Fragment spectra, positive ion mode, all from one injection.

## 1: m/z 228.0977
[67.0543,14] "C5H7+ loss of C4H7N3O4"|[70.0652,47] "C4H8N+ loss of C5H6N2O4"|[81.0699,22] "C6H9+ loss of C3H5N3O4"|[83.0855,13] "C6H11+ loss of C3H3N3O4"|[87.0441,30] "C4H7O2+ loss of C5H7N3O2"|[95.0604,13] "C5H7N2+ loss of C4H7NO4"|[95.0856,32] "C7H11+ loss of C2H3N3O4"|[97.1011,9] "C7H13+ loss of C2HN3O4"|[109.1012,20] "C8H13+ loss of CHN3O4"|[124.0393,11] "C6H6NO2+ loss of C3H8N2O2"|[138.1025,21] "C7H12N3+ loss of C2H2O4"|[142.0499,32] "C6H8NO3+ loss of C3H6N2O"|[164.0818,9] "C8H10N3O+ loss of CH2O2 + H2O"|[166.0974,55] "C8H12N3O+ loss of CH2O3"|[175.1481,22]|[182.0815,10]|[182.0923,23] "C8H12N3O2+ loss of CH2O2"|[193.1587,16]|[211.1693,11]|[228.0983,100] "precursor"
Assignment: The ion is C9H14N3O4+. (p = 0.94). Collision energy 30.

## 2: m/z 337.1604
[60.0557,16]|[70.0652,100] "C4H8N+"|[72.0809,14] "C4H10N+"|[84.0809,8] "C5H10N+"|[96.0445,8] "C5H6NO+"|[110.0602,6] "C6H8NO+"|[112.0757,38] "C6H10NO+"|[112.0868,11]|[114.0549,20] "C5H8NO2+"|[114.0915,15] "C6H12NO+"|[114.1025,20]|[116.0707,9] "C5H10NO2+"|[130.0977,8]|[150.0914,12] "C9H12NO+ loss of C4H13NO7"|[158.0926,8]|[173.1400,10]|[175.1083,6] "C7H15N2O3+ loss of C6H10O5"|[175.1194,13]|[198.1128,8] "C10H16NO3+ loss of C3H9NO5"|[226.8527,7]|[226.8571,7]|[242.1027,8] "C11H16NO5+ loss of C2H9NO3"|[253.1182,70] "C12H17N2O4+ loss of CH8O4"|[257.1609,11]|[260.1137,6] "C11H18NO6+ loss of C2H7NO2"|[291.0977,7]|[301.1401,8] "C13H21N2O6+ loss of 2 H2O"|[319.1491,51] "C13H23N2O7+ loss of H2O"
Assignment: Ion C13H25N2O8+, likely [M+H]+ of C13H24N2O8; structure open. (p = 0.86). Collision energy 30.
Structure candidates for C13H24N2O8 [M+H]+, most likely first: CC(=O)NC(CCCNCC(=O)C(O)C(O)C(O)CO)C(=O)O (in silico): 0.17; none of these: 0.83

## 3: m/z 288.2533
[70.0653,19] "C4H8N+"|[88.0758,48] "C4H10NO+"|[106.0863,100] "C4H12NO2+ loss of C12H22O"|[110.0713,37]|[156.0768,62]|[226.8458,26]|[226.8505,26]|[227.2005,21] "C14H27O2+ loss of C2H7NO"|[288.2535,70] "precursor"
Assignment: [M+H]+ of C16H33NO3: Lauryl diethanolamide, CCCCCCCCCCCC(=O)N(CCO)CCO, or an isomer much like it. (p = 0.91). Collision energy 30.
Structure candidates for C16H33NO3 [M+H]+, most likely first: Lauryl diethanolamide, CCCCCCCCCCCC(=O)N(CCO)CCO: 0.15; none of these: 0.85

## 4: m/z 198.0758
[84.0556,4]|[85.0285,3] "C4H5O2+ loss of C5H7NO2"|[87.0441,5] "C4H7O2+ loss of C5H5NO2"|[91.0543,2] "C7H7+ loss of C2H5NO4"|[95.0604,4]|[96.0444,11] "C5H6NO+ loss of C4H6O3"|[103.0390,7] "C4H7O3+ loss of C5H5NO"|[106.0651,2] "C7H8N+ loss of C2H4O4"|[108.0444,7] "C6H6NO+ loss of C3H6O3"|[109.0760,2]|[110.0713,10]|[112.0393,6] "C5H6NO2+ loss of C4H6O2"|[124.0757,2] "C7H10NO+ loss of C2H2O3"|[124.0870,3]|[126.0549,3] "C6H8NO2+ loss of C3H4O2"|[134.0600,6] "C8H8NO+ loss of CH2O2 + H2O"|[136.0869,15]|[138.0551,2] "C7H8NO2+ loss of C2H4O2"|[152.0706,22] "C8H10NO2+ loss of CH2O2"|[152.0819,5]|[154.1339,2]|[156.0767,4]|[162.0550,3] "C9H8NO2+ loss of 2 H2O"|[170.0839,9]|[170.0923,2]|[180.0656,4] "C9H10NO3+ loss of H2O"|[180.1019,3]|[198.0766,100] "precursor"
Assignment: The ion is C9H12NO4+. This ion alone may not settle the call. (p = 0.94). Collision energy 30.

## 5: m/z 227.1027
[84.0445,3]|[84.0808,2]|[89.0598,1]|[93.0700,1]|[96.0682,5]|[97.0760,14] "C5H9N2+ loss of C5H6O4"|[100.1122,1]|[110.0712,4]|[121.0647,4]|[121.0761,2]|[123.0552,17] "C6H7N2O+ loss of C4H8O3"|[125.0708,34] "C6H9N2O+ loss of C4H6O3"|[135.0915,3]|[141.0659,1]|[156.0764,2]|[163.0865,5] "C9H11N2O+ loss of CH2O2 + H2O"|[165.0910,1]|[165.1021,1]|[169.0607,97] "C7H9N2O3+ loss of C3H6O"|[181.0972,5] "C9H13N2O2+ loss of CH2O2"|[184.0631,1]|[191.1176,1]|[197.0629,1]|[199.0865,1]|[209.0919,7] "C10H13N2O3+ loss of H2O"|[210.0869,1]|[212.0582,2]|[227.1024,100] "precursor"
Assignment: Ion C10H15N2O4+, likely [M+H]+ of C10H14N2O4; structure open. (p = 0.93). Collision energy 30.

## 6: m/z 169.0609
[81.0448,1]|[83.0605,2]|[84.0445,4]|[95.0604,2]|[96.0683,9]|[97.0761,19] "C5H9N2+ loss of C2O3"|[109.0760,4]|[123.0553,100] "C6H7N2O+ loss of CH2O2"|[123.0915,2]|[124.0869,9]|[125.0709,27] "C6H9N2O+ loss of CO2"|[126.1025,1]|[141.0658,1]|[151.0865,2]|[169.0607,68] "precursor"
Assignment: The ion is C7H9N2O3+. (p = 1.00) Possibly an in-source product of scan 5. Collision energy 30.

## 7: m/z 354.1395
[60.0808,5] "C3H10N+"|[85.0284,6] "C4H5O2+"|[102.0914,4] "C5H12NO+"|[103.0389,16] "C4H7O3+"|[162.1124,18] "C7H16NO3+ loss of C6H8O7"|[226.8545,6]|[354.1396,100] "precursor"
Assignment: Ion C13H24NO10+, likely [M+H]+ of C13H23NO10; structure open. (p = 0.92). Collision energy 30.
Structure candidates for C13H23NO10 [M+H]+, most likely first: C[N+](C)(C)CC(CC(=O)[O-])OC(=O)C(O)C(O)C(O)C(O)C(=O)O (in silico): 0.17; none of these: 0.83

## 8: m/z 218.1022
[58.0652,1]|[70.0652,1] "C4H8N+ loss of C5H8O5"|[82.0652,2] "C5H8N+ loss of C4H8O5"|[84.0808,5] "C5H10N+ loss of C4H6O5"|[85.0284,1] "C4H5O2+ loss of C5H11NO3"|[87.0442,1] "C4H7O2+ loss of C5H9NO3"|[88.0394,3]|[98.0601,1] "C5H8NO+ loss of C4H8O4"|[110.0713,4]|[114.0552,1] "C5H8NO2+ loss of C4H8O3"|[126.0549,1] "C6H8NO2+ loss of C3H8O3"|[126.0913,8]|[128.0706,13] "C6H10NO2+ loss of C3H6O3"|[142.0499,1]|[142.0863,2] "C7H12NO2+ loss of C2H4O3"|[154.0499,2]|[154.0863,7] "C8H12NO2+ loss of CH2O2 + H2O"|[172.0427,1]|[172.0608,1] "C7H10NO4+ loss of C2H6O"|[172.0968,58] "C8H14NO3+ loss of CH2O2"|[174.0550,2]|[189.1105,2]|[190.0499,3]|[190.0977,1]|[200.0919,2] "C9H14NO4+ loss of H2O"|[200.1281,10]|[201.1105,1]|[218.1023,100] "precursor"
Assignment: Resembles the [M+H]+ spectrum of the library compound (O=C(O)C1CCCN1CC(O)C(O)CO, m/z 220.1179); the precursor differs by -H2. That gives C9H15NO5 ([M+H]+). Treat the relationship as a lead only. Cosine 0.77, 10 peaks. Collision energy 30.

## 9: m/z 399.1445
[56.0495,6] "C3H6N+"|[61.0108,3] "C2H5S+"|[69.0336,3] "C4H5O+"|[74.0238,4] "C2H4NO2+"|[74.0601,5] "C3H8NO+"|[95.0603,3]|[97.0284,57] "C5H5O2+"|[102.0549,29] "C4H8NO2+"|[110.0712,15]|[136.0617,73] "C5H6N5+"|[145.0316,2] "C6H9O2S+"|[149.0233,3]|[156.0767,19]|[164.0817,11]|[208.0711,3]|[225.0982,10]|[226.8432,5]|[226.8497,4]|[226.8548,3]|[226.8582,3]|[250.0933,100] "C10H12N5O3+ loss of C5H11NO2S"|[253.0931,4]|[264.0900,6] "C10H18NO5S+ loss of C5H5N5"|[296.2948,5]|[298.0969,26] "C11H16N5O3S+ loss of C4H7NO2"|[299.1618,3]|[381.1518,9]|[399.1424,29] "precursor"
Assignment: Formula C15H23N6O5S, ion [M]+. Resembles S-adenosyl-L-methionine (C[S+](CCC(N)C(=O)O)CC1OC(n2cnc3c(N)ncnc32)C(O)C1O) but not peak for peak; possibly an isomer. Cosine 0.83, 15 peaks. Collision energy 30.

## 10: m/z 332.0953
[58.0653,15] "C3H8N+"|[91.0543,45] "C7H7+"|[108.0808,11] "C7H10N+"|[156.0656,12] "C7H10NO3+ loss of C4H9NaO6"|[226.8375,9]|[226.8401,19]|[226.8543,29]|[226.8582,17]|[240.2686,16]|[245.0744,100]|[314.0847,33] "C11H17NNaO8+ loss of H2O"|[332.0945,89] "precursor"
Assignment: Ion C11H19NNaO9+, likely [M+Na]+ of C11H19NO9; structure open. This ion alone may not settle the call. (p = 0.92). Collision energy 30.

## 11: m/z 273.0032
[74.0237,54] "C2H4NO2+ loss of C4H9NO2S3"|[76.0216,10] "C2H6NS+ loss of C4H7NO4S2"|[84.0808,10] "C5H10N+ loss of CH3NO4S3"|[122.0269,100] "C3H8NO2S+ loss of C3H5NO2S2"|[151.9833,40] "C3H6NO2S2+ loss of C3H7NO2S"|[226.8536,30]|[227.0818,11]|[230.0505,10]|[255.1739,12]|[273.0031,59] "precursor"
Assignment: Ion C6H13N2O4S3+, likely [M+H]+ of C6H12N2O4S3; structure open. (p = 0.92). Collision energy 30.
Structure candidates for C6H12N2O4S3 [M+H]+, most likely first: Bis(2-amino-2-carboxyethyl)trisulfide, NC(CSSSCC(N)C(=O)O)C(=O)O: 0.48; NC(CSSC(S)C(N)C(=O)O)C(=O)O: 0.03; NC(CSSCC(N)(S)C(=O)O)C(=O)O: 0.03; none of these: 0.46

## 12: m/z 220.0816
[82.0651,22] "C5H8N+ loss of C3H6O6"|[84.0444,40] "C4H6NO+ loss of C4H8O5"|[85.0647,10]|[90.0550,17] "C3H8NO2+ loss of C5H6O4"|[110.0600,21] "C6H8NO+ loss of C2H6O5"|[128.0706,46] "C6H10NO2+ loss of C2H4O4"|[156.0655,94] "C7H10NO3+ loss of CH2O2 + H2O"|[157.0688,10]|[174.0761,90] "C7H12NO4+ loss of CH2O2"|[174.1123,17]|[220.0814,100] "precursor"
Assignment: C8H13NO6, [M+H]+, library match (level 2). SMILES CC(NC(CCC(=O)O)C(=O)O)C(=O)O No standard was run, so an isomer is possible. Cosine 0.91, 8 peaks. Collision energy 30.

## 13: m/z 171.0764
[72.0444,1]|[89.0709,1]|[95.0604,1]|[96.0682,20]|[97.0716,1]|[97.0760,3] "C5H9N2+ loss of C2H2O3"|[109.0760,1]|[110.0793,1]|[111.0553,1]|[124.0867,1]|[125.0709,31] "C6H9N2O+ loss of CH2O2"|[125.0901,7]|[127.1059,1]|[153.0658,2] "C7H9N2O2+ loss of H2O"|[171.0763,100] "precursor"
Assignment: The ion is C7H11N2O3+. Class: Azoles. (p = 1.00). Collision energy 30.

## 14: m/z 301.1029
[84.0808,1]|[97.0761,6] "C5H9N2+"|[123.0552,44] "C6H7N2O+ loss of C6H10O6"|[125.0709,13] "C6H9N2O+ loss of C6H8O6"|[169.0607,100] "C7H9N2O3+ loss of C5H8O4"|[211.1054,2]|[226.8441,7]|[226.8490,5]|[226.8519,8]|[226.8590,2]|[240.2325,4]|[255.1009,3]|[301.1028,31] "precursor"
Assignment: The ion is C12H17N2O7+. (p = 0.99). Collision energy 30.

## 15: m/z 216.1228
[72.0808,4] "C4H10N+ loss of C6H8O4"|[84.0808,9] "C5H10N+ loss of C5H8O4"|[126.0913,6] "C7H12NO+ loss of C3H6O3"|[128.0707,14] "C6H10NO2+ loss of C4H8O2"|[170.0811,4] "C8H12NO3+ loss of C2H6O"|[198.1127,5] "C10H16NO3+ loss of H2O"|[216.1229,100] "precursor"
Assignment: Ion C10H18NO4+, likely [M+H]+ of C10H17NO4; structure open. (p = 0.95). Collision energy 30.

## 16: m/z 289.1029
[67.0544,3]|[70.0653,4]|[84.0808,3]|[85.0650,3]|[86.0602,4] "C4H8NO+"|[88.0758,3]|[106.0863,3]|[111.0553,40] "C5H7N2O+ loss of C6H10O6"|[113.0597,8]|[157.0609,100] "C6H9N2O3+ loss of C5H8O4"|[159.1130,5] "C7H15N2O2+ loss of C4H2O5"|[177.1236,3]|[226.8536,8]|[289.1034,20] "precursor"
Assignment: Ion C11H17N2O7+, likely [M+H]+ of C11H16N2O7; structure open. (p = 0.95). Collision energy 30.
Structure candidates for C11H16N2O7 [M+H]+, most likely first: O=C(O)C(O)Cc1cn(C2OC(CO)C(O)C2O)cn1 (in silico): 0.10; none of these: 0.90

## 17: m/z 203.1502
[46.0651,4]|[70.0652,43] "C4H8N+ loss of C4H11N3O2"|[71.0492,3]|[71.0604,20] "C3H7N2+ loss of C5H12N2O2"|[71.0685,5]|[72.0526,2]|[72.0638,3]|[72.0808,3] "C4H10N+ loss of C4H9N3O2"|[82.0139,2]|[84.0808,3]|[88.0870,16] "C3H10N3+ loss of C5H9NO2"|[100.0245,8]|[100.0757,5]|[115.0694,2]|[115.0865,6] "C5H11N2O+ loss of C3H8N2O"|[116.0705,31] "C5H10NO2+ loss of C3H9N3"|[118.0348,2]|[121.0430,2]|[126.1024,2] "C6H12N3+ loss of C2H7NO2"|[133.0971,7] "C5H13N2O2+ loss of C3H6N2"|[157.0428,1]|[158.0923,2]|[158.1288,13] "C7H16N3O+ loss of CH3NO"|[172.1080,13] "C7H14N3O2+ loss of CH5N"|[179.9811,6]|[179.9906,2]|[197.9915,5]|[203.1501,100] "precursor"
Assignment: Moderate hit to Symmetric dimethylarginine, C(=O)(O)C(N)CCCNC(=NC)NC; C8H18N4O2 as [M+H]+. The formula is firmer than the structure. The spectrum does not separate it from N,N-dimethylarginine (CN(C)C(=N)NCCCC(N)C(=O)O). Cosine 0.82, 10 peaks. Collision energy 30.

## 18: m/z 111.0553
[55.0543,1] "C4H7+ loss of CN2O"|[68.0495,1]|[69.0448,1] "C3H5N2+ loss of C2H2O"|[69.9830,2]|[70.0652,2]|[82.0526,9]|[83.0145,2]|[83.0493,2]|[83.0605,15] "C4H7N2+ loss of CO"|[84.0638,2]|[86.9927,1]|[87.9935,2]|[93.0448,3] "C5H5N2+ loss of H2O"|[94.0481,2]|[101.0249,4]|[105.0031,1]|[106.0039,3]|[111.0553,100] "precursor"
Assignment: Ion C5H7N2O+, likely [M+H]+ of C5H6N2O; structure open. (p = 0.97). Collision energy 30.
Structure candidates for C5H6N2O [M+H]+, most likely first: Imidazole-4-acetaldehyde, O=CCc1c[nH]cn1: 0.47; none of these: 0.53

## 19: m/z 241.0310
[58.0652,2]|[74.0060,19] "C2H4NS+ loss of C4H9NO4S"|[74.0237,55] "C2H4NO2+ loss of C4H9NO2S2"|[76.0216,2] "C2H6NS+ loss of C4H7NO4S"|[88.0394,3] "C3H6NO2+ loss of C3H7NO2S2"|[92.0165,3] "C2H6NOS+ loss of C4H7NO3S"|[109.0760,12]|[120.0113,81] "C3H6NO2S+ loss of C3H7NO2S"|[122.0270,43] "C3H8NO2S+ loss of C3H5NO2S"|[124.0868,2]|[126.1025,4]|[136.9725,2] "C3H5O2S2+ loss of C3H8N2O2"|[151.9834,88] "C3H6NO2S2+ loss of C3H7NO2"|[153.0656,3]|[153.9991,9] "C3H8NO2S2+ loss of C3H5NO2"|[170.0923,7]|[177.9990,4] "C5H8NO2S2+ loss of CH5NO2"|[193.0317,2]|[195.0256,12] "C5H11N2O2S2+ loss of CH2O2"|[196.0967,2]|[211.0422,2]|[224.0045,2] "C6H10NO4S2+ loss of NH3"|[224.1030,2]|[226.0655,11]|[226.8447,2]|[226.8492,4]|[226.8527,3]|[241.0310,100] "precursor"
Assignment: Neutral formula C6H12N2O4S2 ([M+H]+); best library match Cystine, SMILES NC(CSSCC(N)C(=O)O)C(=O)O. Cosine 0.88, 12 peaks. Collision energy 30.

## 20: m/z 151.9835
[42.0338,2]|[74.0237,100] "C2H4NO2+ loss of CH2S2"|[81.0336,4]|[83.0146,3]|[83.0605,2]|[87.9935,4]|[95.0604,3]|[100.0244,3]|[101.0250,9]|[105.0035,3]|[106.0040,8]|[106.0652,2]|[107.0603,2]|[107.9599,12]|[110.0462,3]|[110.0600,4]|[110.0712,2]|[111.0096,3]|[119.0356,3]|[124.0756,5]|[124.0870,10]|[125.0709,2]|[128.0192,7]|[129.0199,30]|[134.0601,4]|[146.0297,2]|[147.0307,8]|[151.9835,14] "precursor"
Assignment: The ion is C3H6NO2S2+. Possibly formed in the source. (p = 0.95). Collision energy 30.

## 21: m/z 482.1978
[75.0442,6] "C3H7O2+"|[84.0444,29] "C4H6NO+"|[87.0554,9] "C3H7N2O+"|[126.0549,100] "C6H8NO2+"|[133.0607,63] "C4H9N2O3+"|[138.0550,12] "C7H8NO2+"|[204.0865,41] "C8H14NO5+"|[226.8358,6]|[226.8525,31]|[336.1402,64] "C12H22N3O8+ loss of C6H10O4"|[366.9094,5]|[464.1877,14] "C18H30N3O11+ loss of H2O"|[482.1981,50] "precursor"
Assignment: Ion C18H32N3O12+, likely [M+H]+ of C18H31N3O12; structure open. (p = 0.97). Collision energy 30.
Structure candidates for C18H31N3O12 [M+H]+, most likely first: CC(=O)NC1C(NC(=O)CC(N)C(=O)O)OC(COC2OC(C)C(O)C(O)C2O)C(O)C1O: 0.33; CC(=O)NC1C(O)C(O)C(CO)OC1N(C(CC(N)=O)C(=O)O)C1OC(C)C(O)C(O)C1O: 0.03; none of these: 0.64

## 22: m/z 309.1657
[70.0652,3]|[81.0336,7] "C5H5O+"|[82.0652,5] "C5H8N+"|[84.0808,60] "C5H10N+"|[96.0444,4] "C5H6NO+"|[98.0964,29] "C6H12N+"|[110.0600,4] "C6H8NO+ loss of C6H17NO6"|[111.0439,2] "C6H7O2+ loss of C6H18N2O5"|[113.1072,2]|[128.0705,27] "C6H10NO2+ loss of C6H15NO5"|[130.0498,2]|[130.0862,19] "C6H12NO2+ loss of C6H13NO5"|[142.0862,22]|[159.1128,43] "C7H15N2O2+ loss of C5H10O5"|[180.1017,2] "C10H14NO2+ loss of C2H11NO5"|[210.1124,3]|[225.1233,33] "C11H17N2O3+ loss of CH8O4"|[226.8406,2]|[226.8462,4]|[226.8490,6]|[226.8521,3]|[226.8549,4]|[255.1338,3] "C12H19N2O4+ loss of 3 H2O"|[273.1080,2]|[273.1446,13] "C12H21N2O5+ loss of 2 H2O"|[291.1198,2]|[291.1550,17] "C12H23N2O6+ loss of H2O"|[309.1656,100] "precursor"
Assignment: C12H24N2O7, [M+H]+: fructosyl-lysine or an isomer (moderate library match). NC(CCCCNCC(=O)C(O)C(O)C(O)CO)C(=O)O. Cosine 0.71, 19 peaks. Collision energy 30.
